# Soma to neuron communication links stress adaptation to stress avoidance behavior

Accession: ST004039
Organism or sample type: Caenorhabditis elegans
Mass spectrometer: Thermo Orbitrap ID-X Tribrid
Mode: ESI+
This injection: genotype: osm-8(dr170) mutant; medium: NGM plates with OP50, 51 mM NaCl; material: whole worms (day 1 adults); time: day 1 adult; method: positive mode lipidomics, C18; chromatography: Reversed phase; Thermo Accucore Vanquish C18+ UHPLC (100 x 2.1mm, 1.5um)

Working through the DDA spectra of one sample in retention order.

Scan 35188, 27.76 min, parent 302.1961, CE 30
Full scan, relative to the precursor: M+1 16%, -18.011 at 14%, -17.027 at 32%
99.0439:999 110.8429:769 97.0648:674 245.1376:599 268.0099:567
The ion is C15H28NO5+.

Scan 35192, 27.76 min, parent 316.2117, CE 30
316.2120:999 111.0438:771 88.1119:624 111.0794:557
The ion is C16H30NO5+.

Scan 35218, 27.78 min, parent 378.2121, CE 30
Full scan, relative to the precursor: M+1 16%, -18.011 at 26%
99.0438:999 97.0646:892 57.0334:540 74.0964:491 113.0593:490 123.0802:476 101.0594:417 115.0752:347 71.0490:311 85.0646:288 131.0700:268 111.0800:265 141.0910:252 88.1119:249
The ion is C17H32NO8+.

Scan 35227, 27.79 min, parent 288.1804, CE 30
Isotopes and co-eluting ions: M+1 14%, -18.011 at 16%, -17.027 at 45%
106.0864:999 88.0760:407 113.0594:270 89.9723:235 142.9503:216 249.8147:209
The ion is C14H26NO5+.

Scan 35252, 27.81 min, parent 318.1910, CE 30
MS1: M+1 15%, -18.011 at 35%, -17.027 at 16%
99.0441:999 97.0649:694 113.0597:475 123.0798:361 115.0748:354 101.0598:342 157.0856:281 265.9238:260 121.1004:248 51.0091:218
Tentative composition C15H28NO6+.

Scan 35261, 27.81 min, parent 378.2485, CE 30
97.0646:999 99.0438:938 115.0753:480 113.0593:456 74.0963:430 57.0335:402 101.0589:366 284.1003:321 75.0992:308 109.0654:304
The ion is C18H36NO7+.

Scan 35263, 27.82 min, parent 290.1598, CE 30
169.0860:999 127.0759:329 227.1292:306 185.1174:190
Likely formula C13H20O6 ([M+NH4]+, ion C13H24NO6+).

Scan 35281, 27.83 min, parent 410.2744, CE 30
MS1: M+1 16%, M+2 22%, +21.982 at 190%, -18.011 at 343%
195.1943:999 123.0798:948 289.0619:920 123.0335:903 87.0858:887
Unassigned.

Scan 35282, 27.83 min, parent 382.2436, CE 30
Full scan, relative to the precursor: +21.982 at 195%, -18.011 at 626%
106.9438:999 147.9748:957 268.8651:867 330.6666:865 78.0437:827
Unknown.

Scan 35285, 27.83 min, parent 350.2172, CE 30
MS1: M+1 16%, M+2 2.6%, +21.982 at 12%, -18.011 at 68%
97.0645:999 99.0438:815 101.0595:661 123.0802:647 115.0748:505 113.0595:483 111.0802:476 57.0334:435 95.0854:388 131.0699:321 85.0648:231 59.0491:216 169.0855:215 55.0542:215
The ion is C16H32NO7+.

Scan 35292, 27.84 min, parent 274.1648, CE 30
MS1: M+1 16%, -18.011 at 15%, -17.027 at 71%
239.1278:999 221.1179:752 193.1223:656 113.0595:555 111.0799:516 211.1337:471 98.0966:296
The ion is C13H24NO5+.

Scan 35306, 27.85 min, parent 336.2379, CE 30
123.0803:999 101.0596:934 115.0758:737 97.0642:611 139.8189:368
The ion is C16H34NO6+.

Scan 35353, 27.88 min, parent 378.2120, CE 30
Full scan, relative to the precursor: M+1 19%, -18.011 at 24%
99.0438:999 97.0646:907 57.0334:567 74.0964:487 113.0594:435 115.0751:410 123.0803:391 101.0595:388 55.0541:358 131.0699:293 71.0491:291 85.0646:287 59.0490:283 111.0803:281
The ion is C17H32NO8+.

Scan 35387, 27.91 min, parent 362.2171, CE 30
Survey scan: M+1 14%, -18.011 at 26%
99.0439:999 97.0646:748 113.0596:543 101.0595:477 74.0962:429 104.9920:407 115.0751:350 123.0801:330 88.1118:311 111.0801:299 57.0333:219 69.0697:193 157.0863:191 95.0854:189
The ion is C17H32NO7+.

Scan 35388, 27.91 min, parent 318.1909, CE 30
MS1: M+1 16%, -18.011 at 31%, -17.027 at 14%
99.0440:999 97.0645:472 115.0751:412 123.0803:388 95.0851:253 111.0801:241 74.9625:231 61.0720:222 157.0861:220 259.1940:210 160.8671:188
Tentative composition C15H28NO6+.

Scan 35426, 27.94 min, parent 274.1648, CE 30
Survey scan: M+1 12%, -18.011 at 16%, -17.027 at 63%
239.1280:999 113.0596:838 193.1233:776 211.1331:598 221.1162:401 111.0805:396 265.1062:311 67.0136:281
Likely formula C13H20O5 ([M+NH4]+, ion C13H24NO5+).

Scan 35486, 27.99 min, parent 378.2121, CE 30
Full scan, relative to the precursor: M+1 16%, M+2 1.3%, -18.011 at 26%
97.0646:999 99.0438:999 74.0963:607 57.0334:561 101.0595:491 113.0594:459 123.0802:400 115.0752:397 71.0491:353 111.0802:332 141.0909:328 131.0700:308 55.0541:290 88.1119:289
The ion is C17H32NO8+.

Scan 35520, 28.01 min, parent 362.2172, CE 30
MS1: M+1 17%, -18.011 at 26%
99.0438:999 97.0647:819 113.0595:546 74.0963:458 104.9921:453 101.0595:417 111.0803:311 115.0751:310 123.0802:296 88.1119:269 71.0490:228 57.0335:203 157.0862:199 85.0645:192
The ion is C17H32NO7+.

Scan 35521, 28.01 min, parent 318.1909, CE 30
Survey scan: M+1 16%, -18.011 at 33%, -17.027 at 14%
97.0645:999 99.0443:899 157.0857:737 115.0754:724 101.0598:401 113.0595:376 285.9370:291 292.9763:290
Likely formula C15H24O6 ([M+NH4]+, ion C15H28NO6+).

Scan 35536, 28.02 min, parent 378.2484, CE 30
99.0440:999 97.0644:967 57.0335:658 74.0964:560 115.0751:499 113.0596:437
The ion is C18H36NO7+.

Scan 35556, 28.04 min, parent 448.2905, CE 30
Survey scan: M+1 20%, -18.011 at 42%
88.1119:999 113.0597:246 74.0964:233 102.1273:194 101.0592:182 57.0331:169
The ion is best explained as C22H42NO8+.

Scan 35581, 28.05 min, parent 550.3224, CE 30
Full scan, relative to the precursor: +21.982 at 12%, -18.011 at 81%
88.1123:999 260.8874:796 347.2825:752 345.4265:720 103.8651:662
Unassigned.

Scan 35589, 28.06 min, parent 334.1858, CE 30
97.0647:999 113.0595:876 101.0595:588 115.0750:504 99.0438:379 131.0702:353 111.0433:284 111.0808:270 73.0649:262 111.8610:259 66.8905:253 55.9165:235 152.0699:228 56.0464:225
The ion is C15H28NO7+.

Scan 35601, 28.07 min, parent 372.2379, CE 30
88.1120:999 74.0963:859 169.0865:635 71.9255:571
The ion is C19H34NO6+.

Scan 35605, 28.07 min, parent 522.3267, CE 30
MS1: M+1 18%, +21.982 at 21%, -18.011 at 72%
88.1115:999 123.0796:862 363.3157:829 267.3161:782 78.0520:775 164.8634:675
No confident match or formula.

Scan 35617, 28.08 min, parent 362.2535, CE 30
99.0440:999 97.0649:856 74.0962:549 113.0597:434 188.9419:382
The ion is C18H36NO6+.

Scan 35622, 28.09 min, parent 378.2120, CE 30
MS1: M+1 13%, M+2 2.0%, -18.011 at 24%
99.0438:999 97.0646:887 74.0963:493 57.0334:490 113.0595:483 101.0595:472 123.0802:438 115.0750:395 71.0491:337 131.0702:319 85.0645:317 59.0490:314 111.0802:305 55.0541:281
The ion is C17H32NO8+.

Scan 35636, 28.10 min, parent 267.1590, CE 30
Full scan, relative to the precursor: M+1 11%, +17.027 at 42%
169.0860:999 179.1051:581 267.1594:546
The ion is C15H23O4+.

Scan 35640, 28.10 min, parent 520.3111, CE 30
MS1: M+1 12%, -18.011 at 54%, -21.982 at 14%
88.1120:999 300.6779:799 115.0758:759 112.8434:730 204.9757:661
No annotation.

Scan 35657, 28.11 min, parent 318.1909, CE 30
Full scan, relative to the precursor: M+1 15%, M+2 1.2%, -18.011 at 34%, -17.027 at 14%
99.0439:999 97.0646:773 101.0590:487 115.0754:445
The ion is C15H28NO6+.
